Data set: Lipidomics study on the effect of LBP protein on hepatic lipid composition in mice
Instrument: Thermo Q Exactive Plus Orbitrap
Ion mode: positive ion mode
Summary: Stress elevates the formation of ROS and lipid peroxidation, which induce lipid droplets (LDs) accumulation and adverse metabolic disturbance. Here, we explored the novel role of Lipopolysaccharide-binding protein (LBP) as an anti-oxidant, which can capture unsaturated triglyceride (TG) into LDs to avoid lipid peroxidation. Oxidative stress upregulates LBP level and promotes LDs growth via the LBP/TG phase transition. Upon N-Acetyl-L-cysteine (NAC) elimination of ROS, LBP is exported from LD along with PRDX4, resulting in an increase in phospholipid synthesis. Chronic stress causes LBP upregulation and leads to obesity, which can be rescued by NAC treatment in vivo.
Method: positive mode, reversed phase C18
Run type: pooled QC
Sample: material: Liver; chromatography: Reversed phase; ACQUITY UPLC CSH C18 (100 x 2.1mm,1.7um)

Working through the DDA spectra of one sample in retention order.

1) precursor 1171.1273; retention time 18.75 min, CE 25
> 81.0703 / 119 = C6H9+
> 83.0859 / 103 = C6H11+
> 85.1015 / 72 = C6H13+
> 95.0859 / 155 = C7H11+
> 96.8692 / 37
> 97.1015 / 117 = C7H13+
> 109.1014 / 103 = C8H13+
> 111.1169 / 55 = C8H15+
> 121.1010 / 53 = C9H13+
> 123.1168 / 54 = C9H15+
> 135.1164 / 48 = C10H15+
> 137.1322 / 37
> 149.1324 / 23
> 151.1485 / 24
> 239.2362 / 51
> 247.2423 / 20
> 265.2521 / 94 = C18H33O+
> 301.2272 / 58
> 541.5710 / 24
> 549.4850 / 51
> 559.5805 / 94
> 563.5040 / 23
> 577.5174 / 952
> 591.5323 / 77
> 603.5317 / 85
> 605.5505 / 170
> 619.5638 / 27
> 843.8187 / 26
> 869.8278 / 169
> 871.8460 / 1000 = C58H111O4+
> 873.8443 / 28
> 883.8408 / 45
> 897.8610 / 848 = C60H113O4+
> 899.8796 / 25
> 911.8703 / 25
> 925.8816 / 22
Result: Likely formula C76H144O6 ([M+NH4]+, ion C76H148NO6+). Likely class: Glycerolipids. Confidence 0.96.

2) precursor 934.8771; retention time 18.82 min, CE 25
> 81.0702 / 30
> 85.1017 / 29
> 88.1125 / 50
> 95.0858 / 35
> 97.1014 / 26
> 102.1280 / 1000
> 103.1313 / 28
> 577.5171 / 33
> 589.5211 / 31
> 605.5474 / 85
> 607.5649 / 53 = C39H75O4+
> 633.5801 / 116 = C41H77O4+
> 635.5956 / 93 = C41H79O4+
> 661.6122 / 41 = C43H81O4+
Result: The ion is C59H116NO6+. Confidence 0.98.

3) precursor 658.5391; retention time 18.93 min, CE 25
> 79.0548 / 61 = C6H7+
> 81.0703 / 209 = C6H9+
> 83.0861 / 102 = C6H11+
> 85.1016 / 91 = C6H13+
> 89.0600 / 202
> 91.0545 / 103 = C7H7+
> 93.0702 / 85 = C7H9+
> 95.0858 / 239 = C7H11+
> 97.1017 / 61 = C7H13+
> 102.1281 / 66
> 105.0702 / 64 = C8H9+
> 107.0858 / 64 = C8H11+
> 109.1012 / 114 = C8H13+
> 119.0859 / 93 = C9H11+
> 121.1013 / 113 = C9H13+
> 123.1170 / 84 = C9H15+
> 131.0854 / 101 = C10H11+
> 133.0855 / 202
> 133.1013 / 78 = C10H13+
> 135.1167 / 61 = C10H15+
> 145.1009 / 68 = C11H13+
> 147.1168 / 74 = C11H15+
> 159.1165 / 71 = C12H15+
> 161.1322 / 61 = C12H17+
> 171.1167 / 63 = C13H15+
> 177.1119 / 64
> 184.0731 / 65
> 185.1330 / 76 = C14H17+
> 203.1796 / 68 = C15H23+
> 269.2262 / 89 = C20H29+
> 293.2261 / 85 = C22H29+
> 311.2368 / 68 = C22H31O+
> 313.2729 / 1000 = C19H37O3+
> 337.2725 / 519
> 385.2738 / 108 = C25H37O3+
> 623.5042 / 98 = C41H67O4+ loss of H2O + NH3
Result: Likely formula C41H68O5 ([M+NH4]+, ion C41H72NO5+). Likely class: Glycerolipids. Confidence 0.94.

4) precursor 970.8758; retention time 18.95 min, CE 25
> 79.0545 / 29
> 81.0704 / 66 = C6H9+
> 83.0859 / 26
> 85.1015 / 20
> 88.1124 / 1000 = C5H14N+
> 89.1155 / 37
> 91.0542 / 48 = C7H7+
> 93.0698 / 42 = C7H9+
> 95.0857 / 72 = C7H11+
> 102.1279 / 146 = C6H16N+
> 105.0697 / 42 = C8H9+
> 107.0856 / 25
> 109.1012 / 52 = C8H13+
> 117.0698 / 28
> 119.0855 / 54 = C9H11+
> 121.1012 / 40 = C9H13+
> 131.0849 / 44 = C10H11+
> 133.1008 / 32
> 135.1165 / 27
> 145.1007 / 29
> 159.1163 / 22
> 171.1163 / 24
> 201.1631 / 27
> 203.1790 / 27
> 269.2251 / 29
> 337.2715 / 23
> 339.2891 / 25
> 623.4996 / 51
> 624.5018 / 35
> 625.5161 / 169
> 649.5132 / 57
> 885.7755 / 21
Result: The ion is C60H117NNaO6+. This ion alone may not settle the call. Confidence 0.94.

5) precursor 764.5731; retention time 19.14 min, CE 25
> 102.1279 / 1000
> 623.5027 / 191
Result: No confident match or formula.

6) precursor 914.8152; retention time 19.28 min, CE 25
> 81.0704 / 360 = C6H9+
> 83.0859 / 192 = C6H11+
> 88.1124 / 550
> 93.0699 / 103 = C7H9+
> 95.0860 / 346 = C7H11+
> 97.0639 / 65
> 97.1014 / 122 = C7H13+
> 102.1277 / 96
> 105.0699 / 95 = C8H9+
> 107.0858 / 111 = C8H11+
> 109.1012 / 267 = C8H13+
> 121.1014 / 154 = C9H13+
> 123.1166 / 118 = C9H15+
> 135.1166 / 188 = C10H15+
> 149.1326 / 86 = C11H17+
> 163.1477 / 104 = C12H19+
> 213.2369 / 62
> 228.1590 / 63 = C12H22NO3+
> 228.1807 / 94
> 263.2356 / 115
> 265.2520 / 85 = C18H33O+
> 277.2133 / 64
> 301.2261 / 97
> 339.2889 / 88 = C21H39O3+
> 370.2084 / 67
> 454.5142 / 69
> 599.5030 / 257 = C39H67O4+
> 601.5179 / 994 = C39H69O4+
> 603.5346 / 196 = C39H71O4+
> 615.5334 / 767 = C40H71O4+
> 616.5268 / 66
> 617.5512 / 1000 = C40H73O4+
> 627.5366 / 76 = C41H71O4+
> 914.8090 / 104 = C58H108NO6+ (precursor)
Result: The ion is C58H108NO6+. Likely class: Glycerolipids. Confidence 1.00.

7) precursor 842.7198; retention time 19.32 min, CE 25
> 79.0545 / 44 = C6H7+
> 81.0703 / 216 = C6H9+
> 83.0859 / 76 = C6H11+
> 93.0701 / 53 = C7H9+
> 95.0857 / 234 = C7H11+
> 97.1013 / 74 = C7H13+
> 107.0856 / 48 = C8H11+
> 109.1014 / 126 = C8H13+
> 111.1165 / 33
> 121.1015 / 111 = C9H13+
> 123.1165 / 111 = C9H15+
> 133.1012 / 43 = C10H13+
> 135.1166 / 101 = C10H15+
> 137.1321 / 44 = C10H17+
> 147.1163 / 38
> 149.1323 / 60 = C11H17+
> 161.1320 / 46 = C12H17+
> 163.1480 / 39
> 237.2204 / 44
> 239.2359 / 39
> 245.2253 / 35
> 261.2204 / 33
> 263.2366 / 94 = C18H31O+
> 311.2571 / 29
> 313.2722 / 53
> 337.2717 / 49
> 339.2887 / 32
> 545.4545 / 160
> 547.4710 / 1000 = C35H63O4+
> 549.4865 / 155 = C35H65O4+
> 571.4705 / 361 = C37H63O4+
> 573.4863 / 390 = C37H65O4+
> 575.5022 / 310 = C37H67O4+
> 577.5145 / 103
> 599.5029 / 354 = C39H67O4+
> 601.5169 / 155
Result: Likely formula C53H92O6 ([M+NH4]+, ion C53H96NO6+). Confidence 0.99.

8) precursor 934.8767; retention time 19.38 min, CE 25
> 81.0700 / 30
> 85.1013 / 28
> 88.1124 / 57
> 95.0859 / 36
> 97.1014 / 21
> 102.1279 / 1000
> 103.1313 / 25
> 109.1013 / 23
> 301.2336 / 34
> 577.5153 / 32
> 579.5308 / 21
> 605.5483 / 75
> 607.5638 / 55
> 633.5807 / 152 = C41H77O4+
> 635.5978 / 86 = C41H79O4+
> 661.6144 / 42 = C43H81O4+
Result: The ion is C59H116NO6+. Confidence 0.98.
